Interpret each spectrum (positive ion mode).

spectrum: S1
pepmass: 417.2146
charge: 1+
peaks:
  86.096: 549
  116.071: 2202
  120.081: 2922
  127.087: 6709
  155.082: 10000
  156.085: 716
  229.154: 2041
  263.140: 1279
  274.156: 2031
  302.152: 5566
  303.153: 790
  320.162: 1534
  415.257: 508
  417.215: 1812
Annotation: Ion C21H29N4O5+, likely [M+H]+ of C21H28N4O5; structure open. Retention 147 s.
Candidates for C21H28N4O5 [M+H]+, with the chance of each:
NCC(=O)N1CCCC1C(=O)NC(Cc1ccccc1)C(=O)N1CCCC1C(=O)O (in silico) (0.21)
other (0.79)

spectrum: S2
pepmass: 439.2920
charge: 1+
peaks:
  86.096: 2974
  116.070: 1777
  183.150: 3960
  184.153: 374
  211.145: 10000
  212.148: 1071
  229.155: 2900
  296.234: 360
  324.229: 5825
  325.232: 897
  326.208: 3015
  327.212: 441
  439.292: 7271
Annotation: Ion C22H39N4O5+, likely [M+H]+ of C22H38N4O5; structure open. Likely class: Polypeptides. Retention 156 s.
Candidates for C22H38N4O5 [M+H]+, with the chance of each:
CC(C)CC(N)C(=O)N1CCCC1C(=O)NC(CC(C)C)C(=O)N1CCCC1C(=O)O (in silico) (0.07)
CCC(C)C(N)C(=O)N1CCCC1C(=O)NC(CC(C)C)C(=O)N1CCCC1C(=O)O (in silico) (0.04)
CCC(C)C(NC(=O)C1CCCN1C(=O)C(N)CC(C)C)C(=O)N1CCCC1C(=O)O (in silico) (0.03)
other (0.86)

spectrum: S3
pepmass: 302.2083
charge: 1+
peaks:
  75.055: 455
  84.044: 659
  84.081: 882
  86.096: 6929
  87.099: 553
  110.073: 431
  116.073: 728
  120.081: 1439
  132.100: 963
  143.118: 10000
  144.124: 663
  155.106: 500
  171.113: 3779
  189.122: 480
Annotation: Ion C14H28N3O4+, likely [M+H]+ of C14H27N3O4; structure open. Retention 146 s.
Candidates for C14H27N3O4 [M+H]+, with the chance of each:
Gly-Ile-Ile, CCC(C)C(NC(=O)C(NC(=O)CN)C(C)CC)C(=O)O (0.17)
Gly-Leu-Ile, CCC(C)C(NC(=O)C(CC(C)C)NC(=O)CN)C(=O)O (0.05)
Gly-Ile-Leu, CCC(C)C(NC(=O)CN)C(=O)NC(CC(C)C)C(=O)O (0.04)
other (0.74)

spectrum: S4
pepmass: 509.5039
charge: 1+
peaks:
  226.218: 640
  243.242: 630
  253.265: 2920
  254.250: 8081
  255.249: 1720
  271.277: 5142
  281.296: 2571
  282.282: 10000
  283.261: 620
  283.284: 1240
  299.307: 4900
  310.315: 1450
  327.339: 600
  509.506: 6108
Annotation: Ion C32H65N2O2+, likely [M+H]+ of C32H64N2O2; structure open. Retention 557 s.
Candidates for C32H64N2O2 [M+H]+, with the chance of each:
N-[2-(tetradecanoylamino)ethyl]hexadecanamide, CCCCCCCCCCCCCCCC(=O)NCCNC(=O)CCCCCCCCCCCCC (0.50)
other (0.50)

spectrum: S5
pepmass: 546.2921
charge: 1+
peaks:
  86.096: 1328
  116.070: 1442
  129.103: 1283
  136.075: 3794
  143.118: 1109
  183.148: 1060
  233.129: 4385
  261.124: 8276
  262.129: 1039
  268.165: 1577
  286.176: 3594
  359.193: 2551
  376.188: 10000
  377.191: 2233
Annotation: Ion C27H40N5O7+, likely [M+H]+ of C27H39N5O7; structure open. Retention 145 s.

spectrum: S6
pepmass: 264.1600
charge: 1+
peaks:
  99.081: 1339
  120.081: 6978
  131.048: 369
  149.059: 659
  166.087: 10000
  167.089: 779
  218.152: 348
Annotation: C15H21NO3, seen as [M+H]+. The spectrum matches Phe-C6:0, CCCCCC(=O)NC(Cc1ccccc1)C(=O)O (MSI level 2). A positional isomer or stereoisomer could give the same spectrum. Retention 194 s.

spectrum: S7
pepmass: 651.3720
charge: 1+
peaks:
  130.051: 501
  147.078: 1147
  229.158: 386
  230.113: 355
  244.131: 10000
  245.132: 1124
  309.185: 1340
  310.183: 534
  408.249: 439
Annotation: Ion C31H51N6O9+, likely [M+H]+ of C31H50N6O9; structure open. Retention 183 s.

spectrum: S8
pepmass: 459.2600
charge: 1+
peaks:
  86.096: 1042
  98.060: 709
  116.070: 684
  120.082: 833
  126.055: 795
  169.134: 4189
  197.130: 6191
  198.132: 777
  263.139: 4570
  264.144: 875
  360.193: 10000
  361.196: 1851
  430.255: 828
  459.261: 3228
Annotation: Ion C24H35N4O5+, likely [M+H]+ of C24H34N4O5; structure open. Retention 153 s.
Candidates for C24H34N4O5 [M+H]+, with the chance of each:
CC(C)C(N)C(=O)N1CCCC1C(=O)N1CCCC1C(=O)NC(Cc1ccccc1)C(=O)O (in silico) (0.23)
other (0.77)

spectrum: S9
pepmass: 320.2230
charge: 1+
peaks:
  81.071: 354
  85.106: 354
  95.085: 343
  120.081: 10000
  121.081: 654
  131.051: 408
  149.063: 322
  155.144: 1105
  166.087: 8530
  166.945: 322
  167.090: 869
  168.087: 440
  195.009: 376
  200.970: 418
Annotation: Phe-C10:0, C19H29NO3, [M+H]+, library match (level 2). SMILES CCCCCCCCCC(=O)NC(Cc1ccccc1)C(=O)O. Retention 269 s.

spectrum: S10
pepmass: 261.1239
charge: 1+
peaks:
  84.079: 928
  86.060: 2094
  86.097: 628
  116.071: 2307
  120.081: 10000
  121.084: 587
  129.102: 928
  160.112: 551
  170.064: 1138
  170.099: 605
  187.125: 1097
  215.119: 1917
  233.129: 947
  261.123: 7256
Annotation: Composition C14H17N2O3+; not identified further. Retention 137 s.

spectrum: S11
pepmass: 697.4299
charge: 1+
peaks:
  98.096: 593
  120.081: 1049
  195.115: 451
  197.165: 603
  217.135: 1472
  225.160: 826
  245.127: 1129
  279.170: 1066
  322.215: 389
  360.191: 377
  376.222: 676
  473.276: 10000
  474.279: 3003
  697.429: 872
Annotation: Ion C37H57N6O7+, likely [M+H]+ of C37H56N6O7; structure open. Retention 189 s.

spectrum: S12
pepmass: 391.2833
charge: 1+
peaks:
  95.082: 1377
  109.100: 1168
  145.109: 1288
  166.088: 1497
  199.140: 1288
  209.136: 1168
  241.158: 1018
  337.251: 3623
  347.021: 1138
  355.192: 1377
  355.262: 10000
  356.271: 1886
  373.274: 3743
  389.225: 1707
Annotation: Composition C24H39O4+; not identified further. Likely class: Steroids and steroid derivatives. Retention 229 s.
Candidates, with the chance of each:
cholic acid, CC(CCC(=O)O)C1CCC2C3C(O)CC4CC(O)CCC4(C)C3CC(O)C12C as [M+H-H2O]+ (0.08)
3a,7k-chenodeoxy-cholic-acid, CC(CCC(=O)O)C1CCC2C3C(=O)CC4CC(O)CCC4(C)C3CCC12C as [M+H]+ (0.04)
3beta-Hydroxy-11-oxo-5beta-cholan-24-oic Acid, CC(CCC(=O)O)C1CCC2C3CCC4CC(O)CCC4(C)C3C(=O)CC12C as [M+H]+ (0.04)
other (0.84)

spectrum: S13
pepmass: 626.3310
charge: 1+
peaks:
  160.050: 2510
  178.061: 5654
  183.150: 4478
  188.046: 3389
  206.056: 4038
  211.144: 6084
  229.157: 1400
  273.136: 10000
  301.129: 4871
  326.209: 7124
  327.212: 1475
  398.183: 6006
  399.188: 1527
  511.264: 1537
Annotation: Ion C31H44N7O7+, likely [M+H]+ of C31H43N7O7; structure open. Retention 188 s.

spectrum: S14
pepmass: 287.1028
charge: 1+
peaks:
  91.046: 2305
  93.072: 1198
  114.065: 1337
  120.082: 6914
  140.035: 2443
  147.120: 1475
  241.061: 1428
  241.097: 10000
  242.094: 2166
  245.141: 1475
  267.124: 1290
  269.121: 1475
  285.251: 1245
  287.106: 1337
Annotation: Ion C15H15N2O4+, likely [M+H]+ of C15H14N2O4; structure open. Retention 196 s.

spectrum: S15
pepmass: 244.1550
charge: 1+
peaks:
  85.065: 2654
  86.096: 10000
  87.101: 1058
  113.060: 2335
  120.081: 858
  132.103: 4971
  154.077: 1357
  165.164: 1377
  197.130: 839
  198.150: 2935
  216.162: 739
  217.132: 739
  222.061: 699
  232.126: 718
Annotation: Composition C12H22NO4+; not identified further. Retention 202 s.

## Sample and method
Species named by the depositors: Homo sapiens
MS platform: maXis
Material: culture supernatant
Setting: anaerobic
Strain: Enterococcus faecium TX0133a04
Medium: brain heart infusion broth
Method: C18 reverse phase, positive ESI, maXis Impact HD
Extract: SPE, 100% methanol elution
Data set: HMP cultures full set
Accession: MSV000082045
